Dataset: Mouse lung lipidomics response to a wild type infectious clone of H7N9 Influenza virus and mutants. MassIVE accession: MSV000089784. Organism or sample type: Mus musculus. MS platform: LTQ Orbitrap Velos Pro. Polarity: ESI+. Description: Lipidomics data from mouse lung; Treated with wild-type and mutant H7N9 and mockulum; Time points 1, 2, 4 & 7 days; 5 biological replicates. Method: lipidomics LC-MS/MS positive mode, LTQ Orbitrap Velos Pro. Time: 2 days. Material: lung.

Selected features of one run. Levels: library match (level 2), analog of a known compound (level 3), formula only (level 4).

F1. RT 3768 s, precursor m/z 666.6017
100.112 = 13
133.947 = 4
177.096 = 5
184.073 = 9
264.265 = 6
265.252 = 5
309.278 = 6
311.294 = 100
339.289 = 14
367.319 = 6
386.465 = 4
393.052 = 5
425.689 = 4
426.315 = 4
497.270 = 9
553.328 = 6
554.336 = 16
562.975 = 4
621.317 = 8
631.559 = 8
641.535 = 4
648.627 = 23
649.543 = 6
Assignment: Likely formula C41H76O5 ([M+NH4]+, ion C41H80NO5+). Likely class: Glycerolipids. Confidence 1.00.
Peak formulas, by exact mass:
- 367.319 C23H43O3+
- 339.289 C21H39O3+
- 311.294 C20H39O2+
- 309.278 C20H37O2+
- 265.252 C18H33O+

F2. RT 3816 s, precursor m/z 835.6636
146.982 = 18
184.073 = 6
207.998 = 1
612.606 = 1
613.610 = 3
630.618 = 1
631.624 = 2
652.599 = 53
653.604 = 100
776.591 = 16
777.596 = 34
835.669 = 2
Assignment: Lipid SM 42:2;O2 (C47H93N2O6P, [M+Na]+); chains and positions are not fixed. Confidence 0.98.
Peak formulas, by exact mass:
- 835.669 C47H93N2NaO6P+ precursor
- 776.591 C44H84NNaO6P+ loss of C3H9N
- 146.982 C2H5NaO4P+

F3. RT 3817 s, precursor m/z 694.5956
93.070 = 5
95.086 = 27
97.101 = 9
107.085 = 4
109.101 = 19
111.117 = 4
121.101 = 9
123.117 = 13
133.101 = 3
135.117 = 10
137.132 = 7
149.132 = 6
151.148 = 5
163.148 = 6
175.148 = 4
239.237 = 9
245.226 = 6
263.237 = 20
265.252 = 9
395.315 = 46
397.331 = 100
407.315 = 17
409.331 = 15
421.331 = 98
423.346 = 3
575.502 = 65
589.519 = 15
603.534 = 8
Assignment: Likely formula C42H76O6 ([M+NH4]+, ion C42H80NO6+). Likely class: Glycerolipids. Confidence 0.97.
Peak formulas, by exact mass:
- 603.534 C39H71O4+ loss of C3H9NO2
- 589.519 C38H69O4+ loss of C4H11NO2
- 575.502 C37H67O4+ loss of C5H13NO2
- 421.331 C26H45O4+
- 409.331 C25H45O4+
- 407.315 C25H43O4+
- 397.331 C24H45O4+
- 395.315 C24H43O4+
- 265.252 C18H33O+
- 263.237 C18H31O+
- 245.226 C18H29+
- 239.237 C16H31O+
- 175.148 C13H19+
- 163.148 C12H19+
- 151.148 C11H19+
- 149.132 C11H17+
- 137.132 C10H17+
- 135.117 C10H15+
- 123.117 C9H15+
- 121.101 C9H13+
- 109.101 C8H13+
- 97.101 C7H13+
- 95.086 C7H11+
- 93.070 C7H9+

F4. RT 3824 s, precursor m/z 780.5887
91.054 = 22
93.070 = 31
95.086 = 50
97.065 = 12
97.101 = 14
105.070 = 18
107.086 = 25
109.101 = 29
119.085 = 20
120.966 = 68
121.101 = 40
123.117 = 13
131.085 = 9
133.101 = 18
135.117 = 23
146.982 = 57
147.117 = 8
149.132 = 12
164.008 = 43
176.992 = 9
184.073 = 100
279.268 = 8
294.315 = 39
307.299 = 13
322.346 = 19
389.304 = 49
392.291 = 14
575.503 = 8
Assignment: Ion formula C45H83NO7P+; adduct and structure open. Likely class: Glycerophospholipids. Confidence 0.94.
Peak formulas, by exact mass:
- 575.503 C37H67O4+
- 392.291 C20H43NO4P+
- 389.304 C25H41O3+
- 322.346 C22H44N+
- 307.299 C21H39O+
- 294.315 C20H40N+
- 279.268 C19H35O+
- 184.073 C5H15NO4P+
- 149.132 C11H17+
- 147.117 C11H15+
- 135.117 C10H15+
- 133.101 C10H13+
- 131.085 C10H11+
- 123.117 C9H15+
- 121.101 C9H13+
- 119.085 C9H11+
- 109.101 C8H13+
- 107.086 C8H11+
- 105.070 C8H9+
- 97.101 C7H13+
- 97.065 C6H9O+
- 95.086 C7H11+
- 93.070 C7H9+
- 91.054 C7H7+

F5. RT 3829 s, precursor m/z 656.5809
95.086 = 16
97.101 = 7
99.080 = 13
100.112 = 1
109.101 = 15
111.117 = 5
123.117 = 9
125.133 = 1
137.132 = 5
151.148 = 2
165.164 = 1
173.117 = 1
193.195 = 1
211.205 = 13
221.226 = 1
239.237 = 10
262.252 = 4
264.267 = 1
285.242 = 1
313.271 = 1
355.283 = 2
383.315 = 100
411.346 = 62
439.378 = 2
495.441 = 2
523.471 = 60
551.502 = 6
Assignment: Lipid: TG 36:0 (C39H74O6, [M+NH4]+).
Peak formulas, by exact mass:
- 551.502 C35H67O4+ loss of C4H11NO2
- 523.471 C33H63O4+ loss of C6H15NO2
- 411.346 C25H47O4+
- 383.315 C23H43O4+
- 239.237 C16H31O+
- 211.205 C14H27O+
- 137.132 C10H17+
- 123.117 C9H15+
- 111.117 C8H15+
- 109.101 C8H13+
- 99.080 C6H11O+
- 97.101 C7H13+
- 95.086 C7H11+

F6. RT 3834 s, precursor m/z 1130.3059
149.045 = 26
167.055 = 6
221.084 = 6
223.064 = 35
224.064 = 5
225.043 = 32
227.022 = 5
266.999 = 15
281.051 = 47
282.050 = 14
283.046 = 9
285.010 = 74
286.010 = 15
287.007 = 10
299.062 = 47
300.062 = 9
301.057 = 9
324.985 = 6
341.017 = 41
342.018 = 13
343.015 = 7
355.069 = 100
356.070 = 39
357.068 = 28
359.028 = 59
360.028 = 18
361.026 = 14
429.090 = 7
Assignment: No confident match or formula.

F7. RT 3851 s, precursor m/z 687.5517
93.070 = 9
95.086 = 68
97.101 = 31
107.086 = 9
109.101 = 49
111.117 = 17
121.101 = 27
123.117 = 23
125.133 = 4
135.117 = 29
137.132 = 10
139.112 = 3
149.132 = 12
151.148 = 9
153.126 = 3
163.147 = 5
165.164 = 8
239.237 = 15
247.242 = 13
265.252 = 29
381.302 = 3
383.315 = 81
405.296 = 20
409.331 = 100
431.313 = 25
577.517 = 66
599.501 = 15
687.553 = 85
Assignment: Likely formula C41H76O6 ([M+Na]+, ion C41H76NaO6+). Confidence 0.95.
Peak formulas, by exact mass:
- 687.553 C41H76NaO6+ precursor
- 431.313 C25H44NaO4+
- 409.331 C25H45O4+
- 405.296 C23H42NaO4+
- 383.315 C23H43O4+
- 265.252 C18H33O+
- 247.242 C18H31+
- 239.237 C16H31O+
- 165.164 C12H21+
- 163.147 C12H19+
- 151.148 C11H19+
- 149.132 C11H17+
- 137.132 C10H17+
- 135.117 C10H15+
- 123.117 C9H15+
- 121.101 C9H13+
- 111.117 C8H15+
- 109.101 C8H13+
- 107.086 C8H11+
- 97.101 C7H13+
- 95.086 C7H11+
- 93.070 C7H9+

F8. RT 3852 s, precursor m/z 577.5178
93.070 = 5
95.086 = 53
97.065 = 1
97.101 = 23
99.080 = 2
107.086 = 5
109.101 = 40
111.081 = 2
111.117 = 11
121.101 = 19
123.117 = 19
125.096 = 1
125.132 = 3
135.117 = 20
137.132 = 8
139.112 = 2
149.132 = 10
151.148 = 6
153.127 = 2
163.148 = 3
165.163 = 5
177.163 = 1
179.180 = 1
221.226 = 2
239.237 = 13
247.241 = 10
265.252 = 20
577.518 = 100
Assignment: Ion formula C37H69O4+; adduct and structure open. Likely class: Glycerolipids. Confidence 1.00.
Peak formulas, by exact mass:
- 577.518 C37H69O4+ precursor
- 265.252 C18H33O+
- 247.241 C18H31+
- 239.237 C16H31O+
- 221.226 C16H29+
- 165.163 C12H21+
- 163.148 C12H19+
- 151.148 C11H19+
- 149.132 C11H17+
- 139.112 C9H15O+
- 137.132 C10H17+
- 135.117 C10H15+
- 125.132 C9H17+
- 123.117 C9H15+
- 121.101 C9H13+
- 111.117 C8H15+
- 109.101 C8H13+
- 107.086 C8H11+
- 97.101 C7H13+
- 95.086 C7H11+
- 93.070 C7H9+

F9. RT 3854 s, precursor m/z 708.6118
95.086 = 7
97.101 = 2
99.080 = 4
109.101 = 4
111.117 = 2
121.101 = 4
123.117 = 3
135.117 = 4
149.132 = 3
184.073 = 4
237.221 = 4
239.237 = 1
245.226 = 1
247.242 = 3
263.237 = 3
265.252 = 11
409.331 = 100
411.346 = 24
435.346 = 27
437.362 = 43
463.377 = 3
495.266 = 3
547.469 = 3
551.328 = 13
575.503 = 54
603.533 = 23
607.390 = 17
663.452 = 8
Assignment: Lipid: TG 40:2 (C43H78O6, [M+NH4]+).
Peak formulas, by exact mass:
- 603.533 C39H71O4+ loss of C4H11NO2
- 575.503 C37H67O4+ loss of C6H15NO2
- 437.362 C27H49O4+
- 435.346 C27H47O4+
- 411.346 C25H47O4+
- 409.331 C25H45O4+
- 265.252 C18H33O+
- 135.117 C10H15+
- 99.080 C6H11O+
- 95.086 C7H11+

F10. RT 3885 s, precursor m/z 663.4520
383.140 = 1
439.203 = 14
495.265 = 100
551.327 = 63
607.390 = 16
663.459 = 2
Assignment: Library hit: Tris(2,4-di-tert-butylphenyl)phosphate; C42H63O4P; [M+H]+; CC(C)(C)c1ccc(OP(=O)(Oc2ccc(C(C)(C)C)cc2C(C)(C)C)Oc2ccc(C(C)(C)C)cc2C(C)(C)C)c(C(C)(C)C)c1.
Peak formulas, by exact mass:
- 663.459 C42H64O4P+ precursor
- 607.390 C38H56O4P+ loss of C4H8
- 551.327 C34H48O4P+ loss of C8H16
- 495.265 C30H40O4P+ loss of C12H24
- 439.203 C26H32O4P+
- 383.140 C22H24O4P+

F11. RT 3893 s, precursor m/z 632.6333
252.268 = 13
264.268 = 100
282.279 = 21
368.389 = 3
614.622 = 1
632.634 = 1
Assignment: ceramide; Cer 18:1;O2/24:0; C42H83NO3; [M+H-H2O]+.
Peak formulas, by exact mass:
- 632.634 C42H82NO2+ precursor
- 282.279 C18H36NO+
- 264.268 C18H34N+
- 252.268 C17H34N+

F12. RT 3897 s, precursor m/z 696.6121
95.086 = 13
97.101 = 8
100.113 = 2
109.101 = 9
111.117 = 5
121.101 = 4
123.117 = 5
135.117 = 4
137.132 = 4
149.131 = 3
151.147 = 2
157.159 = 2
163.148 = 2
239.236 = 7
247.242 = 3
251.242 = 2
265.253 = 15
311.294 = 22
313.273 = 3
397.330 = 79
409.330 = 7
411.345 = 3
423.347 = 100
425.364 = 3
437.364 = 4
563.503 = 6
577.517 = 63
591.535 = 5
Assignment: Level 3: TG 39:1 | C42H78O6 | [M+NH4]+.
Peak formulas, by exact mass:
- 591.535 C38H71O4+ loss of C4H11NO2
- 577.517 C37H69O4+ loss of C5H13NO2
- 563.503 C36H67O4+ loss of C6H15NO2
- 437.364 C27H49O4+
- 423.347 C26H47O4+
- 409.330 C25H45O4+
- 397.330 C24H45O4+
- 311.294 C20H39O2+
- 265.253 C18H33O+
- 239.236 C16H31O+
- 135.117 C10H15+
- 123.117 C9H15+
- 121.101 C9H13+
- 111.117 C8H15+
- 109.101 C8H13+
- 97.101 C7H13+
- 95.086 C7H11+

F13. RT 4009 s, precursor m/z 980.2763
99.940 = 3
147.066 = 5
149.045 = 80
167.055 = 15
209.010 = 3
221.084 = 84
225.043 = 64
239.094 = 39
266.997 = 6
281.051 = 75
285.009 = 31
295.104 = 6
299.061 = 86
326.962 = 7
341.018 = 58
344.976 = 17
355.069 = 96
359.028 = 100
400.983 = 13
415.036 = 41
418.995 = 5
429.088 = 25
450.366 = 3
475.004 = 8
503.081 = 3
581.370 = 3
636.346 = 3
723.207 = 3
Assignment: No confident match or formula.

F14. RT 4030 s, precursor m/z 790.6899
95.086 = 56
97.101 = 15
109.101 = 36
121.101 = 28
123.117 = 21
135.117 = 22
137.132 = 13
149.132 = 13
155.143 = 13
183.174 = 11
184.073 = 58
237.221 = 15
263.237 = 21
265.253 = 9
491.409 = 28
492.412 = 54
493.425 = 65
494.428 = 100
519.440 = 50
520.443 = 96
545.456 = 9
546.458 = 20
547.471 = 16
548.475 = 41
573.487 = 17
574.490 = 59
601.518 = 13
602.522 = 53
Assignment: triacylglycerol; TG 46:3; C49H88O6; [M+NH4]+.
Peak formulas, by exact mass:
- 601.518 C39H69O4+ loss of C10H23NO2
- 573.487 C37H65O4+
- 547.471 C35H63O4+
- 545.456 C35H61O4+
- 519.440 C33H59O4+
- 493.425 C31H57O4+
- 491.409 C31H55O4+
- 265.253 C18H33O+
- 263.237 C18H31O+
- 237.221 C16H29O+
- 183.174 C12H23O+
- 155.143 C10H19O+
- 149.132 C11H17+
- 137.132 C10H17+
- 135.117 C10H15+
- 123.117 C9H15+
- 121.101 C9H13+
- 109.101 C8H13+
- 97.101 C7H13+
- 95.086 C7H11+

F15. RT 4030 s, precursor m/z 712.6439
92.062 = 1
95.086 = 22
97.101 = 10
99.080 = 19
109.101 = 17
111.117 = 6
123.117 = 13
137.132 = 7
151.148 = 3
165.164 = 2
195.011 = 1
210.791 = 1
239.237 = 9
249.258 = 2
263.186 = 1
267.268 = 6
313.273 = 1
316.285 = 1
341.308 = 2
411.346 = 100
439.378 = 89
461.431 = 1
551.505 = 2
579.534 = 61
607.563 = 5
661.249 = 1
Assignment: triacylglycerol; TG 40:0; C43H82O6; [M+NH4]+. Only the total of carbons and double bonds is known.
Peak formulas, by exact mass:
- 607.563 C39H75O4+ loss of C4H11NO2
- 579.534 C37H71O4+ loss of C6H15NO2
- 439.378 C27H51O4+
- 411.346 C25H47O4+
- 267.268 C18H35O+
- 239.237 C16H31O+
- 137.132 C10H17+
- 123.117 C9H15+
- 111.117 C8H15+
- 109.101 C8H13+
- 99.080 C6H11O+
- 97.101 C7H13+
- 95.086 C7H11+

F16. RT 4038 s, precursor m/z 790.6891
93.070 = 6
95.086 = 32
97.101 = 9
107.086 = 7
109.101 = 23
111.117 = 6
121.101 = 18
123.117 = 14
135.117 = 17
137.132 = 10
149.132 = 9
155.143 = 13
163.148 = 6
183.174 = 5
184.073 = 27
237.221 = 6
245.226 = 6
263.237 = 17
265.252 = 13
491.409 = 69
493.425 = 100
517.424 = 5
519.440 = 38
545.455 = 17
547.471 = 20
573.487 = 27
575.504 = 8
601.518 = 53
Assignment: Level 3: TG 46:3 | C49H88O6 | [M+NH4]+.
Peak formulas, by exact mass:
- 601.518 C39H69O4+ loss of C10H23NO2
- 575.504 C37H67O4+
- 573.487 C37H65O4+
- 547.471 C35H63O4+
- 545.455 C35H61O4+
- 519.440 C33H59O4+
- 517.424 C33H57O4+
- 493.425 C31H57O4+
- 491.409 C31H55O4+
- 265.252 C18H33O+
- 263.237 C18H31O+
- 245.226 C18H29+
- 237.221 C16H29O+
- 183.174 C12H23O+
- 163.148 C12H19+
- 155.143 C10H19O+
- 149.132 C11H17+
- 137.132 C10H17+
- 135.117 C10H15+
- 123.117 C9H15+
- 121.101 C9H13+
- 111.117 C8H15+
- 109.101 C8H13+
- 107.086 C8H11+
- 97.101 C7H13+
- 95.086 C7H11+
- 93.070 C7H9+

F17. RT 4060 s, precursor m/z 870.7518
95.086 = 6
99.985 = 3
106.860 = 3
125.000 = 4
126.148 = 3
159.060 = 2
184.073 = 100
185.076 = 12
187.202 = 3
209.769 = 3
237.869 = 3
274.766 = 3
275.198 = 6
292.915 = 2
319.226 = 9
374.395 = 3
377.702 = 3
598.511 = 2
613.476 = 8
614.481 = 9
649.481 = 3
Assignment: Not annotated.

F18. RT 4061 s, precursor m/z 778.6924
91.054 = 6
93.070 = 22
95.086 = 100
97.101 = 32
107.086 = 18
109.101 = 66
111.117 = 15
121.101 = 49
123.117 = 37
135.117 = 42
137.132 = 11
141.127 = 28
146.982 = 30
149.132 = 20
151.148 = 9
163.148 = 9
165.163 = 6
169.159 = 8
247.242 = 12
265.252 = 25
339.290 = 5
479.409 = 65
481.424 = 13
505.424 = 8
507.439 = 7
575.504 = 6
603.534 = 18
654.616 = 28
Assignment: Level 3: TG 45:2 | C48H88O6 | [M+NH4]+.
Peak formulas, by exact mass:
- 603.534 C39H71O4+ loss of C9H21NO2
- 575.504 C37H67O4+
- 507.439 C32H59O4+
- 505.424 C32H57O4+
- 481.424 C30H57O4+
- 479.409 C30H55O4+
- 339.290 C21H39O3+
- 265.252 C18H33O+
- 247.242 C18H31+
- 169.159 C11H21O+
- 165.163 C12H21+
- 163.148 C12H19+
- 151.148 C11H19+
- 149.132 C11H17+
- 141.127 C9H17O+
- 137.132 C10H17+
- 135.117 C10H15+
- 123.117 C9H15+
- 121.101 C9H13+
- 111.117 C8H15+
- 109.101 C8H13+
- 107.086 C8H11+
- 97.101 C7H13+
- 95.086 C7H11+
- 93.070 C7H9+
- 91.054 C7H7+

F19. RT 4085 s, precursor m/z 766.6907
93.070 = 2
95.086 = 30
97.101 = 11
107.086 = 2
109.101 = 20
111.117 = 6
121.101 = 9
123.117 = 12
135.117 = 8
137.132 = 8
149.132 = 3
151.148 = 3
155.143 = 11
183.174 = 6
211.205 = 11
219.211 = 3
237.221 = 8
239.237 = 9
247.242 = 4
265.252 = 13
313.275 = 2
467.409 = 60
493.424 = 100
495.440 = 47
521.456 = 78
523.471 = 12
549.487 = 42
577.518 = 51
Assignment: Level 3: TG 44:1 | C47H88O6 | [M+NH4]+.
Peak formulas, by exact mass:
- 577.518 C37H69O4+ loss of C10H23NO2
- 549.487 C35H65O4+
- 523.471 C33H63O4+
- 521.456 C33H61O4+
- 495.440 C31H59O4+
- 493.424 C31H57O4+
- 467.409 C29H55O4+
- 265.252 C18H33O+
- 239.237 C16H31O+
- 237.221 C16H29O+
- 211.205 C14H27O+
- 183.174 C12H23O+
- 155.143 C10H19O+
- 137.132 C10H17+
- 135.117 C10H15+
- 123.117 C9H15+
- 121.101 C9H13+
- 111.117 C8H15+
- 109.101 C8H13+
- 97.101 C7H13+
- 95.086 C7H11+

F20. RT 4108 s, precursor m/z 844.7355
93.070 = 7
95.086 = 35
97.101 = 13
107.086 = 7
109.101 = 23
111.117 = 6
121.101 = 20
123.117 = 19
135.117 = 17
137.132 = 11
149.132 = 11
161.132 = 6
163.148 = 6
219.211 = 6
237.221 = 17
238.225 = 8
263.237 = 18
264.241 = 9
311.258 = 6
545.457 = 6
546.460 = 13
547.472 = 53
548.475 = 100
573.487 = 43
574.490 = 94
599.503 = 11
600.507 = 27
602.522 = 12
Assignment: Level 3: TG 50:4 | C53H94O6 | [M+NH4]+.
Peak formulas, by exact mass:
- 599.503 C39H67O4+
- 573.487 C37H65O4+
- 547.472 C35H63O4+
- 545.457 C35H61O4+
- 311.258 C19H35O3+
- 263.237 C18H31O+
- 237.221 C16H29O+
- 219.211 C16H27+
- 163.148 C12H19+
- 161.132 C12H17+
- 149.132 C11H17+
- 137.132 C10H17+
- 135.117 C10H15+
- 123.117 C9H15+
- 121.101 C9H13+
- 111.117 C8H15+
- 109.101 C8H13+
- 107.086 C8H11+
- 97.101 C7H13+
- 95.086 C7H11+
- 93.070 C7H9+

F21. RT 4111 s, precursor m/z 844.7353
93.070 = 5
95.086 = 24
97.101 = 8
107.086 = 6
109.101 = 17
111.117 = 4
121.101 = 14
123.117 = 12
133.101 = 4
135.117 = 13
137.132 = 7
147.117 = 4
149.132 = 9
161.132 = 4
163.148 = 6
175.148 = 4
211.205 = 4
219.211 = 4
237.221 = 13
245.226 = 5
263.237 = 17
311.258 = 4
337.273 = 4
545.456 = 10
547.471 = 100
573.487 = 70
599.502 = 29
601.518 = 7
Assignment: [M+NH4]+ of TG 50:4, C53H94O6 (rule-based lipid annotation).
Peak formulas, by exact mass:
- 601.518 C39H69O4+
- 599.502 C39H67O4+
- 573.487 C37H65O4+
- 547.471 C35H63O4+
- 545.456 C35H61O4+
- 337.273 C21H37O3+
- 263.237 C18H31O+
- 245.226 C18H29+
- 237.221 C16H29O+
- 219.211 C16H27+
- 211.205 C14H27O+
- 175.148 C13H19+
- 163.148 C12H19+
- 161.132 C12H17+
- 149.132 C11H17+
- 147.117 C11H15+
- 137.132 C10H17+
- 135.117 C10H15+
- 123.117 C9H15+
- 121.101 C9H13+
- 111.117 C8H15+
- 109.101 C8H13+
- 107.086 C8H11+
- 97.101 C7H13+
- 95.086 C7H11+
- 93.070 C7H9+

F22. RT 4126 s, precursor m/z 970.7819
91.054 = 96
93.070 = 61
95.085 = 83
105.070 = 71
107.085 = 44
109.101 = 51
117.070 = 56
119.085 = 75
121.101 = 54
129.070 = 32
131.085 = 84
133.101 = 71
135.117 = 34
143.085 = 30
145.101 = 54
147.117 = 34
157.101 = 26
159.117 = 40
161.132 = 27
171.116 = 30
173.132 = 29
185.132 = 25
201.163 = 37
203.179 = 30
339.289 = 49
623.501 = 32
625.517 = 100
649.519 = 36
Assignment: Best ion formula, uncertain: C63H104NO6+.
Peak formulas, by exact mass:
- 649.519 C43H69O4+
- 625.517 C41H69O4+
- 623.501 C41H67O4+
- 339.289 C21H39O3+
- 203.179 C15H23+
- 201.163 C15H21+
- 185.132 C14H17+
- 173.132 C13H17+
- 171.116 C13H15+
- 161.132 C12H17+
- 159.117 C12H15+
- 157.101 C12H13+
- 147.117 C11H15+
- 145.101 C11H13+
- 143.085 C11H11+
- 135.117 C10H15+
- 133.101 C10H13+
- 131.085 C10H11+
- 129.070 C10H9+
- 121.101 C9H13+
- 119.085 C9H11+
- 117.070 C9H9+
- 109.101 C8H13+
- 107.085 C8H11+
- 105.070 C8H9+
- 95.085 C7H11+
- 93.070 C7H9+
- 91.054 C7H7+
